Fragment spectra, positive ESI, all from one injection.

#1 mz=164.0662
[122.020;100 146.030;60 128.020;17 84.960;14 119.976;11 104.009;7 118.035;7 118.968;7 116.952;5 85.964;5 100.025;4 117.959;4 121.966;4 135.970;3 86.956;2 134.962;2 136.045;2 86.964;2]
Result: Unassigned. RT 274 s.

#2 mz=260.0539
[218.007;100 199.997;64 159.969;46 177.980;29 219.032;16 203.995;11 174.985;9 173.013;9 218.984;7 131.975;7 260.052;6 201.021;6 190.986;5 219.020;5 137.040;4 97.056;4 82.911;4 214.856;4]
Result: Unassigned. RT 275 s.

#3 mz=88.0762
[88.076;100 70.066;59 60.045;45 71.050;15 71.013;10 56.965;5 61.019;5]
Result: C4H10NO+; most likely C4H9NO as [M+H]+. No structure assigned. RT 276 s.
Peak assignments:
  88.076 = C4H10NO+ precursor
  71.050 = C4H7O+ (loss of NH3)
  70.066 = C4H8N+ (loss of H2O)
  60.045 = C2H6NO+ (loss of C2H4)
Chance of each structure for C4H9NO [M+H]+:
  N-ethylacetamide, CCNC(C)=O 43%
  3-methylazetidin-2-ol, CC1CNC1O 6%
  1-methylazetidin-2-ol, CN1CCC1O 6%
  2-methylazetidin-2-ol, CC1(O)CCN1 4%
  none of these 41%

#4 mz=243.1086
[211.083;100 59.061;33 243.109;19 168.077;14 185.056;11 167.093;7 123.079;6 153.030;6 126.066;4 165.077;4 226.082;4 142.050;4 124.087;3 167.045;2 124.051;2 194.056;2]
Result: Composition C9H15N4O4+; not identified further. RT 207 s.
Peak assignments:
  243.109 = C9H15N4O4+ precursor
  226.082 = C9H12N3O4+ (loss of NH3)
  211.083 = C8H11N4O3+ (loss of CH4O)
  185.056 = C7H9N2O4+ (loss of C2H6N2)
  168.077 = C7H10N3O2+ (loss of C2H5NO2)
  167.093 = C7H11N4O+ (loss of C2H4O3)
  165.077 = C7H9N4O+ (loss of C2H6O3)
  153.030 = C6H5N2O3+ (loss of C3H10N2O)
  126.066 = C5H8N3O+ (loss of C4H7NO3)
  59.061 = C2H7N2+ (loss of C7H8N2O4)

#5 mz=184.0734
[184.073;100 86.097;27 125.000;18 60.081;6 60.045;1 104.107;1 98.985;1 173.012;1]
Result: Composition C5H15NO4P+; not identified further. RT 219 s.
Peak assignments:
  184.073 = C5H15NO4P+ precursor
  125.000 = C2H6O4P+ (loss of C3H9N)
  86.097 = C5H12N+ (loss of H3PO4)
  60.081 = C3H10N+ (loss of C2H5O4P)

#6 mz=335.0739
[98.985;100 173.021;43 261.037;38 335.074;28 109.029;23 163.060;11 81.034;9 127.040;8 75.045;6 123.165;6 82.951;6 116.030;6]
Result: C9H20O11P+; most likely C9H19O11P as [M+H]+. No structure assigned. Class: Glycerophospholipids. RT 244 s.
Peak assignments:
  335.074 = C9H20O11P+ precursor
  261.037 = C6H14O9P+ (loss of C3H6O2)
  173.021 = C3H10O6P+ (loss of C6H10O5)
  163.060 = C6H11O5+ (loss of C3H9O6P)
  127.040 = C6H7O3+
  109.029 = C6H5O2+
  98.985 = H4O4P+
  81.034 = C5H5O+
  75.045 = C3H7O2+
Chance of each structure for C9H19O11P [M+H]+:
  Glycerylphosphoinositol, O=P(O)(OCC(O)CO)OC1C(O)C(O)C(O)C(O)C1O 39%
  O=P(O)(OCC(O)CO)OC1OC(CO)C(O)C(O)C1O 4%
  O=P(O)(OC(CO)CO)OC1C(O)C(O)C(O)C(O)C1O (in silico) 3%
  none of these 54%

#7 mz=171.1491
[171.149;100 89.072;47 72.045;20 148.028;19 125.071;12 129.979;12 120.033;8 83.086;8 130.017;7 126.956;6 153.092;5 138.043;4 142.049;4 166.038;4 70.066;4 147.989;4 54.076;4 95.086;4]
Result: C9H19N2O+; most likely C9H18N2O as [M+H]+. No structure assigned. RT 221 s.
Peak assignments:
  171.149 = C9H19N2O+ precursor
  95.086 = C7H11+ (loss of C2H8N2O)
  89.072 = C3H9N2O+ (loss of C6H10)
  83.086 = C6H11+ (loss of C3H8N2O)
  72.045 = C3H6NO+ (loss of C6H13N)
  70.066 = C4H8N+ (loss of C5H11NO)
Chance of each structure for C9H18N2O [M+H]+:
  3-Cyclohexyl-1,1-dimethylurea, CN(C)C(=O)NC1CCCCC1 11%
  none of these 89%

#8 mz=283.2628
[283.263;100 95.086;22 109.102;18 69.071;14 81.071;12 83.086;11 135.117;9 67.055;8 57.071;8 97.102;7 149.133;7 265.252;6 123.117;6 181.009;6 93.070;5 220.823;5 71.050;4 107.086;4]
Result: C18H35O2+; most likely C18H34O2 as [M+H]+. No structure assigned. RT 267 s.
Peak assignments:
  283.263 = C18H35O2+ precursor
  149.133 = C11H17+ (loss of C7H18O2)
  135.117 = C10H15+ (loss of C8H20O2)
  123.117 = C9H15+ (loss of C9H20O2)
  109.102 = C8H13+ (loss of C10H22O2)
  107.086 = C8H11+ (loss of C10H24O2)
  97.102 = C7H13+ (loss of C11H22O2)
  95.086 = C7H11+ (loss of C11H24O2)
  93.070 = C7H9+ (loss of C11H26O2)
  83.086 = C6H11+
  81.071 = C6H9+
  71.050 = C4H7O+
  69.071 = C5H9+
  67.055 = C5H7+
  57.071 = C4H9+

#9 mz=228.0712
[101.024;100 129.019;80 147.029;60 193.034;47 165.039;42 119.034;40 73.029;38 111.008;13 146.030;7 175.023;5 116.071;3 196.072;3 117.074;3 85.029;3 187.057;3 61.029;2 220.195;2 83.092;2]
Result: C6H14NO8+; most likely C6H10O8 as [M+NH4]+. No structure assigned. RT 213 s.
Peak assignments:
  193.034 = C6H9O7+ (loss of H2O + NH3)
  175.023 = C6H7O6+ (loss of 2 H2O + NH3)
  165.039 = C5H9O6+ (loss of CH5NO2)
  147.029 = C5H7O5+ (loss of CH7NO3)
  129.019 = C5H5O4+ (loss of CH9NO4)
  119.034 = C4H7O4+ (loss of C2H7NO4)
  111.008 = C5H3O3+ (loss of CH11NO5)
  101.024 = C4H5O3+ (loss of C2H9NO5)
  73.029 = C3H5O2+ (loss of C3H9NO6)
Chance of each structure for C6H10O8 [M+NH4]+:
  5-formyloxy-2,3,4,5-tetrahydroxypentanoic acid, O=COC(O)C(O)C(O)C(O)C(=O)O 14%
  Mucic acid, O=C(O)C(O)C(O)C(O)C(O)C(=O)O 5%
  none of these 81%

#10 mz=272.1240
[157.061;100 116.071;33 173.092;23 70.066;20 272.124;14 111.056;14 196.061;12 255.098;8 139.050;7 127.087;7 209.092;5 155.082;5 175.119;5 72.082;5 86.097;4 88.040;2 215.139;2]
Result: C11H18N3O5+; most likely C11H17N3O5 as [M+H]+. No structure assigned. Class: Carboxylic acids and derivatives. RT 252 s.
Peak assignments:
  272.124 = C11H18N3O5+ precursor
  255.098 = C11H15N2O5+ (loss of NH3)
  209.092 = C10H13N2O3+ (loss of CH5NO2)
  196.061 = C9H10NO4+ (loss of C2H8N2O)
  173.092 = C7H13N2O3+ (loss of C4H5NO2)
  157.061 = C6H9N2O3+ (loss of C5H9NO2)
  155.082 = C7H11N2O2+ (loss of C4H7NO3)
  139.050 = C6H7N2O2+ (loss of C5H11NO3)
  127.087 = C6H11N2O+ (loss of C5H7NO4)
  116.071 = C5H10NO2+ (loss of C6H8N2O3)
  111.056 = C5H7N2O+ (loss of C6H11NO4)
  86.097 = C5H12N+ (loss of C6H6N2O5)
  72.082 = C4H10N+
  70.066 = C4H8N+

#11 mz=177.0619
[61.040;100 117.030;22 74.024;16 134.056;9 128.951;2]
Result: Level 2: Allantoic acid | C4H8N4O4 | [M+H]+ | N=C(O)NC(NC(=N)O)C(=O)O. RT 215 s.
Peak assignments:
  134.056 = C3H8N3O3+ (loss of HNCO)
  117.030 = C3H5N2O3+ (loss of CH4N2O)
  74.024 = C2H4NO2+ (loss of C2H5N3O2)

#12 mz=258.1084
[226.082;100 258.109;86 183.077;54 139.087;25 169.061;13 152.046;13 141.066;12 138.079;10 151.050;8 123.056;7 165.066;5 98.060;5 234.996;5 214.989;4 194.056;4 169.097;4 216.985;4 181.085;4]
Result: Composition C10H16N3O5+; not identified further. RT 244 s.
Peak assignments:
  258.109 = C10H16N3O5+ precursor
  226.082 = C9H12N3O4+ (loss of CH4O)
  183.077 = C8H11N2O3+ (loss of C2H5NO2)
  169.061 = C7H9N2O3+ (loss of C3H7NO2)
  165.066 = C8H9N2O2+ (loss of C2H7NO3)
  152.046 = C6H6N3O2+ (loss of C4H10O3)
  151.050 = C7H7N2O2+ (loss of C3H9NO3)
  141.066 = C6H9N2O2+ (loss of C4H7NO3)
  139.087 = C7H11N2O+ (loss of C3H5NO4)
  138.079 = C7H10N2O+•
  123.056 = C6H7N2O+ (loss of C4H9NO4)
  98.060 = C5H8NO+ (loss of C5H8N2O4)

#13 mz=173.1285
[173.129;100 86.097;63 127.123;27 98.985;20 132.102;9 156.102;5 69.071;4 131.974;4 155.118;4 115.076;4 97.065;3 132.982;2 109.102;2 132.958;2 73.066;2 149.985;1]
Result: C8H17N2O2+; most likely C8H16N2O2 as [M+H]+. No structure assigned. Class: Carboxylic acids and derivatives. RT 273 s.
Peak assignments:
  173.129 = C8H17N2O2+ precursor
  156.102 = C8H14NO2+ (loss of NH3)
  155.118 = C8H15N2O+ (loss of H2O)
  132.102 = C6H14NO2+ (loss of C2H3N)
  127.123 = C7H15N2+ (loss of CH2O2)
  115.076 = C6H11O2+ (loss of C2H6N2)
  97.065 = C6H9O+ (loss of C2H8N2O)
  86.097 = C5H12N+ (loss of C3H5NO2)
  69.071 = C5H9+ (loss of C3H8N2O2)
Chance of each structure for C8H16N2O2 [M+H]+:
  CC(N)=NC(CC(C)C)C(=O)O (in silico) 13%
  none of these 87%

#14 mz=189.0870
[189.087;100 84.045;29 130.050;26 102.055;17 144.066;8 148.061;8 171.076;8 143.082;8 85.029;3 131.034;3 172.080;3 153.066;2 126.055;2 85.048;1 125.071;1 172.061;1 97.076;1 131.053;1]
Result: C7H13N2O4+; most likely C7H12N2O4 as [M+H]+. No structure assigned. Class: Carboxylic acids and derivatives. RT 205 s.
Peak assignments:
  189.087 = C7H13N2O4+ precursor
  171.076 = C7H11N2O3+ (loss of H2O)
  153.066 = C7H9N2O2+ (loss of 2 H2O)
  148.061 = C5H10NO4+ (loss of C2H3N)
  144.066 = C6H10NO3+ (loss of CH3NO)
  143.082 = C6H11N2O2+ (loss of CH2O2)
  131.034 = C5H7O4+ (loss of C2H6N2)
  130.050 = C5H8NO3+ (loss of C2H5NO)
  126.055 = C6H8NO2+ (loss of CH5NO2)
  125.071 = C6H9N2O+ (loss of CH2O2 + H2O)
  102.055 = C4H8NO2+ (loss of C3H5NO2)
  85.029 = C4H5O2+ (loss of C3H8N2O2)
  84.045 = C4H6NO+ (loss of C3H7NO3)
Chance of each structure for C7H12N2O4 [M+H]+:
  2-(1-aminoethylideneamino)pentanedioic acid, CC(N)=NC(CCC(=O)O)C(=O)O 44%
  2-(ethyldiazenyl)pentanedioic acid, CCN=NC(CCC(=O)O)C(=O)O 6%
  2-(methyliminomethylamino)pentanedioic acid, CN=CNC(CCC(=O)O)C(=O)O 5%
  none of these 45%

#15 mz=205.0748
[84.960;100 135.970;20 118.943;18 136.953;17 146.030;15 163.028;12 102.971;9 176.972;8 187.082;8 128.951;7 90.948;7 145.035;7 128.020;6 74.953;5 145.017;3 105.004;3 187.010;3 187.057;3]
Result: Unknown. RT 263 s.

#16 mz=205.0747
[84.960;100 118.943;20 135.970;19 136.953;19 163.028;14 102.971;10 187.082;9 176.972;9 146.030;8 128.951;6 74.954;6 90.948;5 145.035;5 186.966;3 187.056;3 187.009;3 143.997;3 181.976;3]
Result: No confident match or formula. RT 274 s.

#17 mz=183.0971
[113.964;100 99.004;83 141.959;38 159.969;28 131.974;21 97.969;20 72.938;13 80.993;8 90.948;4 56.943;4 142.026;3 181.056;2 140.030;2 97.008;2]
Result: No annotation. RT 264 s.

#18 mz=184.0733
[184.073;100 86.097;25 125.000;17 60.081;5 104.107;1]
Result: [M]+ of C5H15NO4P: Phosphocholine, C[N+](C)(C)CCOP(=O)([O-])O. RT 209 s.
Peak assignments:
  184.073 = C5H15NO4P+ precursor
  125.000 = C2H6O4P+ (loss of C3H9N)
  86.097 = C5H12N+ (loss of H3PO4)
  60.081 = C3H10N+ protonated trimethylamine
Chance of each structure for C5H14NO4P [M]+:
  Phosphocholine, C[N+](C)(C)CCOP(=O)([O-])O 96%
  none of these 4%

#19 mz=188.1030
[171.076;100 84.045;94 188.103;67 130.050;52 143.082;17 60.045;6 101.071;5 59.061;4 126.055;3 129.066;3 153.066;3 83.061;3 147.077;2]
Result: C7H14N3O3+; most likely C7H13N3O3 as [M+H]+. No structure assigned. Class: Carboxylic acids and derivatives. RT 204 s.
Peak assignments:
  188.103 = C7H14N3O3+ precursor
  171.076 = C7H11N2O3+ (loss of NH3)
  143.082 = C6H11N2O2+ (loss of CH3NO)
  130.050 = C5H8NO3+ (loss of C2H6N2)
  101.071 = C4H9N2O+ (loss of C3H5NO2)
  84.045 = C4H6NO+ (loss of C3H8N2O2)
  60.045 = C2H6NO+ (loss of C5H8N2O2)
  59.061 = C2H7N2+ (loss of C5H7NO3)
Chance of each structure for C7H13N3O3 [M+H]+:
  CC(=N)NC(=O)CCC(N)C(=O)O (in silico) 13%
  CC(=O)NC(CCC(=N)N)C(=O)O (in silico) 5%
  5-amino-2-(1-aminoethylideneamino)-5-oxopentanoic acid, CC(N)=NC(CCC(N)=O)C(=O)O 5%
  none of these 77%

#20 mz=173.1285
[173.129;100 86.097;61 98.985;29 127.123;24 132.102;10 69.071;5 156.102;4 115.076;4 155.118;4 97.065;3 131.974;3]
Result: C8H17N2O2+; most likely C8H16N2O2 as [M+H]+. No structure assigned. RT 262 s.
Peak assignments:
  173.129 = C8H17N2O2+ precursor
  156.102 = C8H14NO2+ (loss of NH3)
  155.118 = C8H15N2O+ (loss of H2O)
  132.102 = C6H14NO2+ (loss of C2H3N)
  127.123 = C7H15N2+ (loss of CH2O2)
  115.076 = C6H11O2+ (loss of C2H6N2)
  97.065 = C6H9O+ (loss of C2H8N2O)
  86.097 = C5H12N+ (loss of C3H5NO2)
  69.071 = C5H9+ (loss of C3H8N2O2)
Chance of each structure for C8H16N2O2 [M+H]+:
  CC(N)=NC(CC(C)C)C(=O)O (in silico) 13%
  none of these 87%

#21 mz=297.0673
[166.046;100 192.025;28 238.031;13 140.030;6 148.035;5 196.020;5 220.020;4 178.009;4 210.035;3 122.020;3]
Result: Unknown. RT 223 s.

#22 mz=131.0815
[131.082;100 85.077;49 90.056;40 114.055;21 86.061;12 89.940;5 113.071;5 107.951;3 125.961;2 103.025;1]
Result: Composition C5H11N2O2+; not identified further. Class: Carboxylic acids and derivatives. RT 209 s.
Peak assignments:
  131.082 = C5H11N2O2+ precursor
  114.055 = C5H8NO2+ (loss of NH3)
  113.071 = C5H9N2O+ (loss of H2O)
  90.056 = C3H8NO2+ (loss of C2H3N)
  86.061 = C4H8NO+ (loss of CH3NO)
  85.077 = C4H9N2+ (loss of CH2O2)

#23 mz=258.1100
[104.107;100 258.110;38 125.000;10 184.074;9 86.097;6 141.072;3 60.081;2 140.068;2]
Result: C8H20NO6P, seen as [M+H]+. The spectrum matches Glycero-3-phosphocholine, C[N+](C)(C)CCOP(=O)([O-])OCC(O)CO (MSI level 2). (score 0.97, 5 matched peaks). RT 213 s.
Peak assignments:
  258.110 = C8H21NO6P+ precursor
  184.074 = C5H15NO4P+ (loss of C3H6O2)
  125.000 = C2H6O4P+ (loss of C6H15NO2)
  104.107 = C5H14NO+ (loss of C3H7O5P)
  86.097 = C5H12N+ (loss of C3H9O6P)
  60.081 = C3H10N+ (loss of C5H11O6P)

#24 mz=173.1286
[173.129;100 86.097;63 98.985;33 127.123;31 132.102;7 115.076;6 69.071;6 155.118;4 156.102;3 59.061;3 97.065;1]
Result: Composition C8H17N2O2+; not identified further. May be an in-source fragment. RT 252 s.
Peak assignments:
  173.129 = C8H17N2O2+ precursor
  156.102 = C8H14NO2+ (loss of NH3)
  155.118 = C8H15N2O+ (loss of H2O)
  132.102 = C6H14NO2+ (loss of C2H3N)
  127.123 = C7H15N2+ (loss of CH2O2)
  115.076 = C6H11O2+ (loss of C2H6N2)
  86.097 = C5H12N+ (loss of C3H5NO2)
  69.071 = C5H9+ (loss of C3H8N2O2)
  59.061 = C2H7N2+ (loss of C6H10O2)

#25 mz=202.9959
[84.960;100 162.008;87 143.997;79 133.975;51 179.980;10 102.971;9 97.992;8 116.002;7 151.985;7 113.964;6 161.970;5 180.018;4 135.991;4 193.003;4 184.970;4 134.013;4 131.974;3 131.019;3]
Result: Unassigned. RT 264 s.

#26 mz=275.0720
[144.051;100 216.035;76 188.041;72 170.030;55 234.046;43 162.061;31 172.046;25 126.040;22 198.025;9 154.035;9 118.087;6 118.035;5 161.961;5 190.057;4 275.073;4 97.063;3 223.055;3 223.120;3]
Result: Unassigned. RT 222 s.

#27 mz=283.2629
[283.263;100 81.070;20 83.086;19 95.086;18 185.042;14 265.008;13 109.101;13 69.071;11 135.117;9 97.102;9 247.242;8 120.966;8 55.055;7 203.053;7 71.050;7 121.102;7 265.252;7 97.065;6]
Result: Composition C18H35O2+; not identified further. RT 241 s.
Peak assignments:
  283.263 = C18H35O2+ precursor
  265.252 = C18H33O+ (loss of H2O)
  135.117 = C10H15+ (loss of C8H20O2)
  121.102 = C9H13+ (loss of C9H22O2)
  109.101 = C8H13+ (loss of C10H22O2)
  97.102 = C7H13+ (loss of C11H22O2)
  97.065 = C6H9O+ (loss of C12H26O)
  95.086 = C7H11+ (loss of C11H24O2)
  83.086 = C6H11+
  81.070 = C6H9+
  71.050 = C4H7O+
  69.071 = C5H9+
  55.055 = C4H7+

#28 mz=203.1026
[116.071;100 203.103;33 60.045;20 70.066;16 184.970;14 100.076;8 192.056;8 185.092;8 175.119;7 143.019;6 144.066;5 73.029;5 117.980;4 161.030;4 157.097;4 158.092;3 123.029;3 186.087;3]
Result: C8H15N2O4+; most likely C8H14N2O4 as [M+H]+. No structure assigned. RT 196 s.
Peak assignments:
  203.103 = C8H15N2O4+ precursor
  185.092 = C8H13N2O3+ (loss of H2O)
  144.066 = C6H10NO3+ (loss of C2H5NO)
  116.071 = C5H10NO2+ (loss of C3H5NO2)
  100.076 = C5H10NO+ (loss of C3H5NO3)
  73.029 = C3H5O2+ (loss of C5H10N2O2)
  70.066 = C4H8N+ (loss of C4H7NO4)
  60.045 = C2H6NO+ (loss of C6H9NO3)
Chance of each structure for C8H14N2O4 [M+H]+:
  Ser-Pro, NC(CO)C(=O)N1CCCC1C(=O)O 48%
  none of these 52%

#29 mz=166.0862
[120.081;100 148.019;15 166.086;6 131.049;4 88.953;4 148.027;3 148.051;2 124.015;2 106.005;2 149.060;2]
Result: C9H12NO2+; most likely C9H11NO2 as [M+H]+. No structure assigned. Class: Carboxylic acids and derivatives. RT 274 s.
Peak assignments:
  166.086 = C9H12NO2+ precursor
  131.049 = C9H7O+ (loss of H2O + NH3)
  120.081 = C8H10N+ (loss of CH2O2)
Chance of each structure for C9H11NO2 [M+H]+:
  Phenylalanine, NC(Cc1ccccc1)C(=O)O 46%
  none of these 54%

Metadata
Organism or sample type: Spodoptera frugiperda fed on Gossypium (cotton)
Mass spectrometer: Q Exactive
Preparation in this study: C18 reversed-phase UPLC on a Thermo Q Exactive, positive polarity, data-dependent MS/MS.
Material: larval midgut content
Method: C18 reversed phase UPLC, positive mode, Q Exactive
Dataset: Massive Cotton pos gutcontent faeces
